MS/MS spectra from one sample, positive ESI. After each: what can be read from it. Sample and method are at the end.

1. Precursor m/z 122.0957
strong (>30%): 105.0689 [C8H9+ (NH3 lost)]
medium (5-30%): 106.0757 122.0965 [C8H12N+ (precursor)]
Identity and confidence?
Ion formula C8H12N+; adduct and structure open. Confidence 1.00. Retention time: 9.3 min.

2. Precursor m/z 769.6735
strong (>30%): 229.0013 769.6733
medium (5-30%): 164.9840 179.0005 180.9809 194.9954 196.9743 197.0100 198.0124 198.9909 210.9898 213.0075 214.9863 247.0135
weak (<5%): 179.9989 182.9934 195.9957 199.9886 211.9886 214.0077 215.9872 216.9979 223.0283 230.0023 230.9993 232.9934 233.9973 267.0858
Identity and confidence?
Not annotated. Retention time: 9.7 min.

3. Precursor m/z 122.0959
strong (>30%): 105.0687 [C8H9+ (NH3 lost)]
medium (5-30%): 106.0710 122.0952 [C8H12N+ (precursor)]
Best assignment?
Ion formula C8H12N+; adduct and structure open. Likely class: Benzene and substituted derivatives. Confidence 1.00. Retention time: 9.4 min.

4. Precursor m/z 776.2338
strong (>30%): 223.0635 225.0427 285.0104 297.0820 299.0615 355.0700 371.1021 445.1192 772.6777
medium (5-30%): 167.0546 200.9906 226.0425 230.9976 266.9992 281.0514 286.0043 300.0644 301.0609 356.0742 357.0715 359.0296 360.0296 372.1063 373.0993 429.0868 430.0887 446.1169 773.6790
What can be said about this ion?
Not annotated. Retention time: 8.4 min.

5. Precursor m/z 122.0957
strong (>30%): 105.0691 [C8H9+ (NH3 lost)]
medium (5-30%): 106.0725 122.0955 [C8H12N+ (precursor)]
Identity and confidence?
Ion formula C8H12N+; adduct and structure open. Confidence 1.00. Retention time: 8.9 min.

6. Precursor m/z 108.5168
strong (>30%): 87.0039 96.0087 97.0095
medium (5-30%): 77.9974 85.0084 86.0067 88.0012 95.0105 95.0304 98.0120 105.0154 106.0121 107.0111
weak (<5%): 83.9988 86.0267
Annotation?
No annotation. Retention time: 10.0 min.

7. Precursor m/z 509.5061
strong (>30%): 254.2476 [C16H32NO+] 271.2718 [C16H35N2O+] 281.2943 [C18H37N2+] 282.2796 [C18H36NO+] 299.3068 [C18H39N2O+] 509.5013 [C32H65N2O2+ (precursor)]
medium (5-30%): 97.1013 [C7H13+] 130.1256 208.2056 [C14H26N+] 253.2642 [C16H33N2+] 255.2036 [C14H27N2O2+] 255.2544 283.2810 284.2931 [C18H38NO+] 300.3098 507.3295
weak (<5%): 111.1175 [C8H15+] 117.0711 179.1877 181.1565 [C12H21O+] 243.2088 [C18H27+] 283.1749 321.1304
Which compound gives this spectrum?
C32H65N2O2+; most likely C32H64N2O2 as [M+H]+. No structure assigned. Likely class: Fatty Acyls. Confidence 0.90. Retention time: 9.3 min.
Chance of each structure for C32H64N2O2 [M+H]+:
- N-[2-(tetradecanoylamino)ethyl]hexadecanamide, CCCCCCCCCCCCCCCC(=O)NCCNC(=O)CCCCCCCCCCCCC (0.50)
- other (0.50)

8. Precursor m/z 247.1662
strong (>30%): 124.0868 [C6H10N3+ (C6H9N3 lost)]
medium (5-30%): 98.0471 111.0762 148.0855 [C8H10N3+ (C4H9N3 lost)] 165.0211 168.9663 204.1503 207.1186 218.1371 [C11H16N5+ (CH3N lost)] 247.1673 [C12H19N6+ (precursor)]
weak (<5%): 208.1543 [C10H18N5+ (C2HN lost)]
What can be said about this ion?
Ion formula C12H19N6+; adduct and structure open. Confidence 0.93. Retention time: 8.7 min.

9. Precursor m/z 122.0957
strong (>30%): 105.0693 [C8H9+ (NH3 lost)] 122.0955 [C8H12N+ (precursor)]
medium (5-30%): 79.0525 [C6H7+ (C2H5N lost)] 106.0713
Which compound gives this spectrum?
Ion formula C8H12N+; adduct and structure open. Confidence 1.00. Retention time: 9.4 min.

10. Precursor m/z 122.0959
strong (>30%): 105.0693 [C8H9+ (NH3 lost)]
medium (5-30%): 106.0708 122.0964 [C8H12N+ (precursor)]
Annotation?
Ion formula C8H12N+; adduct and structure open. Confidence 1.00. Retention time: 9.4 min.

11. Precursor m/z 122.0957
strong (>30%): 105.0694 [C8H9+ (NH3 lost)]
medium (5-30%): 106.0723 122.0955 [C8H12N+ (precursor)]
Identity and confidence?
Ion formula C8H12N+; adduct and structure open. Confidence 1.00. Retention time: 8.5 min.

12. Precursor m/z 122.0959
strong (>30%): 105.0685 [C8H9+ (NH3 lost)]
medium (5-30%): 79.0535 [C6H7+ (C2H5N lost)] 106.0751 122.0946 [C8H12N+ (precursor)]
Best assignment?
Ion formula C8H12N+; adduct and structure open. Confidence 1.00. Retention time: 8.7 min.

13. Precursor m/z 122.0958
strong (>30%): 105.0689 [C8H9+ (NH3 lost)]
medium (5-30%): 79.0535 [C6H7+ (C2H5N lost)] 106.0730 122.0947 [C8H12N+ (precursor)]
Best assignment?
Ion formula C8H12N+; adduct and structure open. Confidence 1.00. Retention time: 9.2 min.

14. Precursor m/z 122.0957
strong (>30%): 105.0691 [C8H9+ (NH3 lost)] 122.0956 [C8H12N+ (precursor)]
medium (5-30%): 79.0532 [C6H7+ (C2H5N lost)]
Identity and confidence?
Ion formula C8H12N+; adduct and structure open. Confidence 1.00. Retention time: 9.4 min.

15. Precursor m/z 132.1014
strong (>30%): 86.0957 [C5H12N+ (CH2O2 lost)]
medium (5-30%): 86.0605 [C4H8NO+ (C2H6O lost)] 97.0093 100.0092 107.0122 109.0212 115.0752 [C6H11O2+ (NH3 lost)] 118.0222 121.0205 121.9640 132.1010 [C6H14NO2+ (precursor)]
weak (<5%): 120.0253
Identity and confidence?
C6H14NO2+; most likely C6H13NO2 as [M+H]+. No structure assigned. Confidence 0.98. Retention time: 8.7 min.
Chance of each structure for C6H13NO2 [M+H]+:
- Leucine, CC(C)CC(N)C(=O)O (0.34)
- other (0.66)

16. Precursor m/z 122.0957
strong (>30%): 105.0694 [C8H9+ (NH3 lost)] 122.0965 [C8H12N+ (precursor)]
medium (5-30%): 99.9465 103.0524 113.9598 120.0199
Which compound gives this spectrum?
Ion formula C8H12N+; adduct and structure open. Likely class: Benzene and substituted derivatives. Confidence 1.00. Retention time: 10.5 min.

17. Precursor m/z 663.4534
strong (>30%): 383.1407 [C22H24O4P+] 439.2044 [C26H32O4P+] 495.2651 [C30H40O4P+ (C12H24 lost)] 551.3284 [C34H48O4P+ (C8H16 lost)] 607.3917 [C38H56O4P+ (C4H8 lost)] 608.3959 663.4511 [C42H64O4P+ (precursor)]
medium (5-30%): 233.0365 251.0475 307.1105 327.0769 328.0800 384.1451 440.2079 496.2765 552.3278 609.3961
Identity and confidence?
Tris(2,4-di-tert-butylphenyl)phosphate, C42H63O4P, [M+H]+, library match (level 2). SMILES CC(C)(C)c1ccc(OP(=O)(Oc2ccc(C(C)(C)C)cc2C(C)(C)C)Oc2ccc(C(C)(C)C)cc2C(C)(C)C)c(C(C)(C)C)c1. Retention time: 9.5 min.

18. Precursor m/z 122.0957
strong (>30%): 105.0691 [C8H9+ (NH3 lost)]
medium (5-30%): 79.0535 [C6H7+ (C2H5N lost)] 122.0956 [C8H12N+ (precursor)]
weak (<5%): 106.0727
Which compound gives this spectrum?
Ion formula C8H12N+; adduct and structure open. Likely class: Benzene and substituted derivatives. Confidence 1.00. Retention time: 9.0 min.

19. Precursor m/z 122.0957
strong (>30%): 105.0685 [C8H9+ (NH3 lost)]
medium (5-30%): 106.0722 122.0959 [C8H12N+ (precursor)]
What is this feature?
Ion formula C8H12N+; adduct and structure open. Likely class: Benzene and substituted derivatives. Confidence 1.00. Retention time: 9.4 min.

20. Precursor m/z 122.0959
strong (>30%): 105.0695 [C8H9+ (NH3 lost)]
medium (5-30%): 106.0725 122.0959 [C8H12N+ (precursor)]
What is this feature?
Ion formula C8H12N+; adduct and structure open. Likely class: Benzene and substituted derivatives. Confidence 1.00. Retention time: 9.4 min.

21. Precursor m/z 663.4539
strong (>30%): 327.0797 439.2018 [C26H32O4P+] 495.2643 [C30H40O4P+ (C12H24 lost)] 607.3911 [C38H56O4P+ (C4H8 lost)] 608.3926 663.4525 [C42H64O4P+ (precursor)]
medium (5-30%): 251.0429 307.1124 328.0798 383.1424 [C22H24O4P+] 440.2062 458.3076 496.2652 551.3322 552.3412 609.3805
weak (<5%): 109.0988 147.1169 253.0519 327.2216 352.9954 382.8494 384.1525 439.1483 497.2596 566.5679 608.3406 661.9351
Which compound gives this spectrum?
Level 3: C42H63O4P | [M+H]+ | Tris(2,4-di-tert-butylphenyl)phosphate or isomer | CC(C)(C)c1ccc(OP(=O)(Oc2ccc(C(C)(C)C)cc2C(C)(C)C)Oc2ccc(C(C)(C)C)cc2C(C)(C)C)c(C(C)(C)C)c1. Retention time: 9.5 min.

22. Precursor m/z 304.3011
strong (>30%): 91.0545 [C7H7+] 304.2999 [C21H38N+ (precursor)]
medium (5-30%): 80.0494 [C5H6N+] 92.0575 191.0795 212.2379 [C14H30N+ (C7H8 lost)] 217.1349 236.9962 284.0457 302.3106
weak (<5%): 223.1202
What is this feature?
[M]+ of C21H38N: Benzododecinium, CCCCCCCCCCCC[N+](C)(C)Cc1ccccc1, or an isomer much like it. Confidence 0.91. Retention time: 9.9 min.
Chance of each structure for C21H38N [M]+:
- Benzododecinium, CCCCCCCCCCCC[N+](C)(C)Cc1ccccc1 (0.91)
- other (0.09)

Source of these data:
Source: Escherichia coli
MS platform: maXis 4G
Preparation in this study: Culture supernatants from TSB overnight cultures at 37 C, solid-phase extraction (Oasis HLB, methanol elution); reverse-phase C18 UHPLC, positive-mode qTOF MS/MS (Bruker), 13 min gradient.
Medium: tryptic soy broth
Extract: solid-phase extraction, methanol eluate
Material: culture supernatant
Dataset: AMG Bloom Attack
